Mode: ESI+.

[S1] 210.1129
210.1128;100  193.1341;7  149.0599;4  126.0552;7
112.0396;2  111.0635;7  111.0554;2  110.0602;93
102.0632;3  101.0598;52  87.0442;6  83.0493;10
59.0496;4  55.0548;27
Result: Composition C11H16NO3+; not identified further. Confidence 0.99. Retention time: 30 s.
Candidates for C11H15NO3 [M+H]+, with the chance of each: 0.06 5-(4-methyl-2-oxo-1-pyridinyl)pentanoic acid, Cc1ccn(CCCCC(=O)O)c(=O)c1 | 0.04 5-(3-methyl-2-oxo-1-pyridinyl)pentanoic acid, Cc1cccn(CCCCC(=O)O)c1=O | 0.90 none of these
Peak assignments: m/z 55.0548 C4H7+ | m/z 59.0496 C3H7O+ | m/z 83.0493 C5H7O+ | m/z 87.0442 C4H7O2+ | m/z 101.0598 C5H9O2+ | m/z 110.0602 C6H8NO+ | m/z 126.0552 C6H8NO2+ (C5H8O lost) | m/z 210.1128 precursor

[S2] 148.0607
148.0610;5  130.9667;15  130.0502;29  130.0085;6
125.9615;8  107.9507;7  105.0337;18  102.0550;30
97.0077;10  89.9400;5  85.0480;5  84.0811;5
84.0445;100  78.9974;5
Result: glutamic acid, NC(CCC(=O)O)C(=O)O; C5H9NO4, [M+H]+. No standard was run. Likely class: Carboxylic acids and derivatives. Confidence 0.93. Retention time: 72 s.
Candidates for C5H9NO4 [M+H]+, with the chance of each: 0.93 glutamic acid, NC(CCC(=O)O)C(=O)O | 0.07 none of these
Peak assignments: m/z 84.0445 C4H6NO+ (CH2O2 + H2O lost) | m/z 102.0550 C4H8NO2+ (CH2O2 lost) | m/z 130.0502 C5H8NO3+ (H2O lost) | m/z 148.0610 precursor

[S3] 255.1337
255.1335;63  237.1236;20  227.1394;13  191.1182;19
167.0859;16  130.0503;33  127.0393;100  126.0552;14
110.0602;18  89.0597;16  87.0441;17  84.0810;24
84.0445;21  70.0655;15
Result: Ion formula probably C12H19N2O4+. Confidence 0.64. Retention time: 42 s.
Candidates for C12H18N2O4 [M+H]+, with the chance of each: 0.06 Pyridosine, Cc1cc(=O)c(O)cn1CCCCC(N)C(=O)O | 0.05 Furosine, NC(CCCCNCC(=O)c1ccco1)C(=O)O | 0.05 CC(C(=O)O)=C(C)C(=O)NC1CCCCNC1=O | 0.84 none of these
Peak assignments: m/z 70.0655 C4H8N+ | m/z 84.0445 C4H6NO+ | m/z 84.0810 C5H10N+ | m/z 87.0441 C4H7O2+ | m/z 89.0597 C4H9O2+ | m/z 110.0602 C6H8NO+ | m/z 126.0552 C6H8NO2+ | m/z 127.0393 C6H7O3+ | m/z 130.0503 C5H8NO3+ | m/z 191.1182 C11H15N2O+ (CH2O2 + H2O lost) | m/z 227.1394 C11H19N2O3+ (CO lost) | m/z 237.1236 C12H17N2O3+ (H2O lost) | m/z 255.1335 precursor

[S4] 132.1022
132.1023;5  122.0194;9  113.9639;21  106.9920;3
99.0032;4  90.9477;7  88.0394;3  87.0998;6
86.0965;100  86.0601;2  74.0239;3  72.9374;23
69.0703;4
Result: Likely formula C6H13NO2 ([M+H]+, ion C6H14NO2+). Likely class: Carboxylic acids and derivatives. Confidence 0.99. Retention time: 81 s.
Candidates for C6H13NO2 [M+H]+, with the chance of each: 0.23 Leucine, CC(C)CC(N)C(=O)O | 0.12 Isoleucine, CCC(C)C(N)C(=O)O | 0.05 Norleucine, CCCCC(N)C(=O)O | 0.60 none of these
Peak assignments: m/z 86.0965 C5H12N+ (CH2O2 lost) | m/z 132.1023 precursor

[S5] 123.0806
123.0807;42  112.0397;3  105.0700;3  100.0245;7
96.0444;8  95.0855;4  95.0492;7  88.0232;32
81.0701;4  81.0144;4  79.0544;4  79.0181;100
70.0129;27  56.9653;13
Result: Likely formula C8H10O ([M+H]+, ion C8H11O+). Confidence 0.98. Retention time: 76 s.
Peak assignments: m/z 79.0181 C5H3O+ (C3H8 lost) | m/z 95.0492 C6H7O+ (C2H4 lost) | m/z 123.0807 precursor

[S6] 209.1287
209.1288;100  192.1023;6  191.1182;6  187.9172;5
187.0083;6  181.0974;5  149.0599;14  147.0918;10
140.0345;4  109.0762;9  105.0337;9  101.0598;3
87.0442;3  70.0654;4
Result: Composition C11H17N2O2+; not identified further. Confidence 0.98. Retention time: 72 s.
Peak assignments: m/z 70.0654 C4H8N+ | m/z 87.0442 C4H7O2+ | m/z 101.0598 C5H9O2+ | m/z 105.0337 C7H5O+ | m/z 109.0762 C6H9N2+ | m/z 147.0918 C9H11N2+ (C2H6O2 lost) | m/z 149.0599 C9H9O2+ (C2H8N2 lost) | m/z 181.0974 C9H13N2O2+ (C2H4 lost) | m/z 191.1182 C11H15N2O+ (H2O lost) | m/z 192.1023 C11H14NO2+ (NH3 lost) | m/z 209.1288 precursor

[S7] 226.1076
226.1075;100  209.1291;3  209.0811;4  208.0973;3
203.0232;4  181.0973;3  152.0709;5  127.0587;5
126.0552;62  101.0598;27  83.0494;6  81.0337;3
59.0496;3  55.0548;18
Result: Likely formula C11H15NO4 ([M+H]+, ion C11H16NO4+). Confidence 0.90. Retention time: 51 s.
Candidates for C11H15NO4 [M+H]+, with the chance of each: 0.17 5-(3-hydroxy-2-methyl-4-oxo-1-pyridinyl)pentanoic acid, Cc1c(O)c(=O)ccn1CCCCC(=O)O | 0.06 Cc1cc(O)cc(=O)n1CCCCC(=O)O (in silico) | 0.77 none of these
Peak assignments: m/z 55.0548 C4H7+ | m/z 59.0496 C3H7O+ | m/z 81.0337 C5H5O+ | m/z 83.0494 C5H7O+ | m/z 101.0598 C5H9O2+ | m/z 126.0552 C6H8NO2+ | m/z 152.0709 C8H10NO2+ (C3H6O2 lost) | m/z 208.0973 C11H14NO3+ (H2O lost) | m/z 209.0811 C11H13O4+ (NH3 lost) | m/z 226.1075 precursor

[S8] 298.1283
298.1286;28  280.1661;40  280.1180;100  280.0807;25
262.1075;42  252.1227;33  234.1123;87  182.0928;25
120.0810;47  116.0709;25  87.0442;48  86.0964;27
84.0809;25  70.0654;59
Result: Ion formula probably C14H20NO6+. Confidence 0.88. Retention time: 46 s.
Peak assignments: m/z 70.0654 C4H8N+ | m/z 84.0809 C5H10N+ | m/z 86.0964 C5H12N+ | m/z 87.0442 C4H7O2+ | m/z 116.0709 C5H10NO2+ | m/z 120.0810 C8H10N+ | m/z 234.1123 C13H16NO3+ (CH2O2 + H2O lost) | m/z 252.1227 C13H18NO4+ (CH2O2 lost) | m/z 262.1075 C14H16NO4+ (2 H2O lost) | m/z 280.1180 C14H18NO5+ (H2O lost) | m/z 298.1286 precursor

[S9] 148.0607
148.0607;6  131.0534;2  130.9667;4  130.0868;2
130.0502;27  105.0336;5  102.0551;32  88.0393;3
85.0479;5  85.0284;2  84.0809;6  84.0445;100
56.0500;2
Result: Neutral formula C5H9NO4 ([M+H]+); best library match glutamic acid, SMILES NC(CCC(=O)O)C(=O)O. Compound class: Organic acids and derivatives / Carboxylic acids and derivatives. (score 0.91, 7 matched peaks). Retention time: 38 s.
Peak assignments: m/z 56.0500 C3H6N+ (C2H4O4 lost) | m/z 84.0445 C4H6NO+ (CH2O2 + H2O lost) | m/z 85.0284 C4H5O2+ (CH5NO2 lost) | m/z 102.0551 C4H8NO2+ (CH2O2 lost) | m/z 130.0502 C5H8NO3+ (H2O lost) | m/z 148.0607 precursor

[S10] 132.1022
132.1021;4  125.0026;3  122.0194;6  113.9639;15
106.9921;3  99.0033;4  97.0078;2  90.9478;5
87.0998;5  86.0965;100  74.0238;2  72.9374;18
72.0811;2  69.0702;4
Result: Likely formula C6H13NO2 ([M+H]+, ion C6H14NO2+). Likely class: Carboxylic acids and derivatives. Confidence 0.99. Retention time: 59 s.
Candidates for C6H13NO2 [M+H]+, with the chance of each: 0.23 Leucine, CC(C)CC(N)C(=O)O | 0.12 Isoleucine, CCC(C)C(N)C(=O)O | 0.05 Norleucine, CCCCC(N)C(=O)O | 0.60 none of these
Peak assignments: m/z 69.0702 C5H9+ (CH5NO2 lost) | m/z 86.0965 C5H12N+ (CH2O2 lost) | m/z 132.1021 precursor

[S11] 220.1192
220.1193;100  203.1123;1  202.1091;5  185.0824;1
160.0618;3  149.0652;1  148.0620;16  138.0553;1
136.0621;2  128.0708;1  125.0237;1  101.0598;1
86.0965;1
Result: Zeatin, CC(=CCNc1nc[nH]c2ncnc1-2)CO; C10H13N5O, [M+H]+. No standard was run. Likely class: Imidazopyrimidines. Confidence 0.90. Retention time: 19 s.
Candidates for C10H13N5O [M+H]+, with the chance of each: 0.90 Zeatin, CC(=CCNc1nc[nH]c2ncnc1-2)CO | 0.10 none of these
Peak assignments: m/z 136.0621 C5H6N5+ protonated adenine | m/z 148.0620 C6H6N5+ (C4H8O lost) | m/z 160.0618 C7H6N5+ (C3H8O lost) | m/z 185.0824 C10H9N4+ (H2O + NH3 lost) | m/z 202.1091 C10H12N5+ (H2O lost) | m/z 220.1193 precursor

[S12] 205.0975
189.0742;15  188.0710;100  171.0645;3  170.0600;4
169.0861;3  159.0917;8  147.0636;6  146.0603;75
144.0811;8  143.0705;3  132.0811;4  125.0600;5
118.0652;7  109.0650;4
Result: [M+H]+, C11H12N2O2, NC(Cc1c[nH]c2ccccc12)C(=O)O, Tryptophan [level 2] Alternative with the same formula: O=C(O)CNCc1c[nH]c2ccccc12. Compound class: Organoheterocyclic compounds > Indoles and derivatives. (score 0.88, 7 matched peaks). Retention time: 70 s.
Peak assignments: m/z 118.0652 C8H8N+ (C3H5NO2 lost) | m/z 132.0811 C9H10N+ (C2H3NO2 lost) | m/z 144.0811 C10H10N+ (CH3NO2 lost) | m/z 146.0603 C9H8NO+ (C2H5NO lost) | m/z 159.0917 C10H11N2+ (CH2O2 lost) | m/z 170.0600 C11H8NO+ (H2O + NH3 lost) | m/z 188.0710 C11H10NO2+ (NH3 lost)

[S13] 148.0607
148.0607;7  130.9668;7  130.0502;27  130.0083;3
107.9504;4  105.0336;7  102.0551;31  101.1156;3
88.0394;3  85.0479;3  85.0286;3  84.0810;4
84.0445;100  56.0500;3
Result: C5H9NO4, seen as [M+H]+. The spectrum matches glutamic acid, NC(CCC(=O)O)C(=O)O (MSI level 2). Class: Carboxylic acids and derivatives. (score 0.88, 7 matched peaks). Retention time: 49 s.
Peak assignments: m/z 56.0500 C3H6N+ (C2H4O4 lost) | m/z 84.0445 C4H6NO+ (CH2O2 + H2O lost) | m/z 85.0286 C4H5O2+ (CH5NO2 lost) | m/z 102.0551 C4H8NO2+ (CH2O2 lost) | m/z 130.0502 C5H8NO3+ (H2O lost) | m/z 148.0607 precursor

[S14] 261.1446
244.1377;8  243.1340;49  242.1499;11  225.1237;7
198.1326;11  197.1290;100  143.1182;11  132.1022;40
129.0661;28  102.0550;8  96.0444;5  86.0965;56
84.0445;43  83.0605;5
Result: Likely formula C11H20N2O5 ([M+H]+, ion C11H21N2O5+). Likely class: Carboxylic acids and derivatives. Confidence 0.98. Retention time: 34 s.
Candidates for C11H20N2O5 [M+H]+, with the chance of each: 0.43 glutamylisoleucine, CCC(C)C(NC(=O)C(N)CCC(=O)O)C(=O)O | 0.03 Glu-Leu, CC(C)CC(NC(=O)C(N)CCC(=O)O)C(=O)O | 0.03 gamma-Glu-Ile, CCC(C)C(NC(=O)CCC(N)C(=O)O)C(=O)O | 0.51 none of these
Peak assignments: m/z 83.0605 C4H7N2+ | m/z 84.0445 C4H6NO+ | m/z 86.0965 C5H12N+ | m/z 96.0444 C5H6NO+ | m/z 102.0550 C4H8NO2+ | m/z 129.0661 C5H9N2O2+ | m/z 132.1022 C6H14NO2+ | m/z 143.1182 C7H15N2O+ | m/z 197.1290 C10H17N2O2+ (CH2O2 + H2O lost) | m/z 225.1237 C11H17N2O3+ (2 H2O lost) | m/z 243.1340 C11H19N2O4+ (H2O lost)

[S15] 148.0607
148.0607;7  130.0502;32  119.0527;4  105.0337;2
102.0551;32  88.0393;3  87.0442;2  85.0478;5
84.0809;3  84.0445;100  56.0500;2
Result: glutamic acid, C5H9NO4, [M+H]+, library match (level 2). SMILES C(N)(CCC(=O)O)C(=O)O. Compound class: Organic acids and derivatives > Carboxylic acids and derivatives. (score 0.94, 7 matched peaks). Retention time: 27 s.
Peak assignments: m/z 56.0500 C3H6N+ (C2H4O4 lost) | m/z 84.0445 C4H6NO+ (CH2O2 + H2O lost) | m/z 102.0551 C4H8NO2+ (CH2O2 lost) | m/z 130.0502 C5H8NO3+ (H2O lost) | m/z 148.0607 precursor

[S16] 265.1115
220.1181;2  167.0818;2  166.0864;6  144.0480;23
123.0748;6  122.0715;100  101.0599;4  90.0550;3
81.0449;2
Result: Composition C12H17N4OS+; not identified further. Likely class: Diazines. Confidence 1.00. Retention time: 39 s.
Peak assignments: m/z 122.0715 C6H8N3+ | m/z 144.0480 C6H10NOS+

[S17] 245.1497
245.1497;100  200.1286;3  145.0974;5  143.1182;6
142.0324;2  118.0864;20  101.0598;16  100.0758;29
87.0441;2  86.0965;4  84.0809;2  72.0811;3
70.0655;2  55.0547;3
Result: Composition C11H21N2O4+; not identified further. Likely class: Carboxylic acids and derivatives. Confidence 0.99. Retention time: 30 s.
Peak assignments: m/z 55.0547 C4H7+ | m/z 70.0655 C4H8N+ | m/z 72.0811 C4H10N+ | m/z 84.0809 C5H10N+ | m/z 86.0965 C5H12N+ | m/z 87.0441 C4H7O2+ | m/z 100.0758 C5H10NO+ | m/z 101.0598 C5H9O2+ | m/z 118.0864 C5H12NO2+ | m/z 143.1182 C7H15N2O+ | m/z 145.0974 C6H13N2O2+ | m/z 200.1286 C10H18NO3+ (CH3NO lost) | m/z 245.1497 precursor

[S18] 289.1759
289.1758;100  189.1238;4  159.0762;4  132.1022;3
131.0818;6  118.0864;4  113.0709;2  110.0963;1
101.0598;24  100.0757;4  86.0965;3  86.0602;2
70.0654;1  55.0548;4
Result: Composition C13H25N2O5+; not identified further. Confidence 1.00. Retention time: 47 s.
Peak assignments: m/z 55.0548 C4H7+ | m/z 70.0654 C4H8N+ | m/z 86.0602 C4H8NO+ | m/z 86.0965 C5H12N+ | m/z 100.0757 C5H10NO+ | m/z 101.0598 C5H9O2+ | m/z 110.0963 C7H12N+ | m/z 113.0709 C5H9N2O+ | m/z 118.0864 C5H12NO2+ | m/z 131.0818 C5H11N2O2+ | m/z 132.1022 C6H14NO2+ | m/z 159.0762 C6H11N2O3+ | m/z 189.1238 C8H17N2O3+ | m/z 289.1758 precursor

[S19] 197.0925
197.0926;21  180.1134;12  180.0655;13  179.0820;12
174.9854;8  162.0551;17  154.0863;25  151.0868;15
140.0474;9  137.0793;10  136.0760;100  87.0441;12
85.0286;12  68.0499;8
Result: Composition C9H13N2O3+; not identified further. Confidence 0.99. Retention time: 62 s.
Peak assignments: m/z 68.0499 C4H6N+ | m/z 85.0286 C4H5O2+ | m/z 87.0441 C4H7O2+ | m/z 136.0760 C8H10NO+ (CH3NO2 lost) | m/z 151.0868 C8H11N2O+ (CH2O2 lost) | m/z 154.0863 C8H12NO2+ (HNCO lost) | m/z 162.0551 C9H8NO2+ (H2O + NH3 lost) | m/z 179.0820 C9H11N2O2+ (H2O lost) | m/z 180.0655 C9H10NO3+ (NH3 lost) | m/z 197.0926 precursor

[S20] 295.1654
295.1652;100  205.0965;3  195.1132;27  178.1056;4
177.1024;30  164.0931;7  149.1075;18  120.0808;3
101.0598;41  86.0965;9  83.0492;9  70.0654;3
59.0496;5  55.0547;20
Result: Composition C15H23N2O4+; not identified further. Confidence 0.95. Retention time: 64 s.
Peak assignments: m/z 55.0547 C4H7+ | m/z 59.0496 C3H7O+ | m/z 70.0654 C4H8N+ | m/z 83.0492 C5H7O+ | m/z 86.0965 C5H12N+ | m/z 101.0598 C5H9O2+ | m/z 120.0808 C8H10N+ | m/z 149.1075 C9H13N2+ | m/z 177.1024 C10H13N2O+ | m/z 195.1132 C10H15N2O2+ | m/z 205.0965 C11H13N2O2+ (C4H10O2 lost) | m/z 295.1652 precursor

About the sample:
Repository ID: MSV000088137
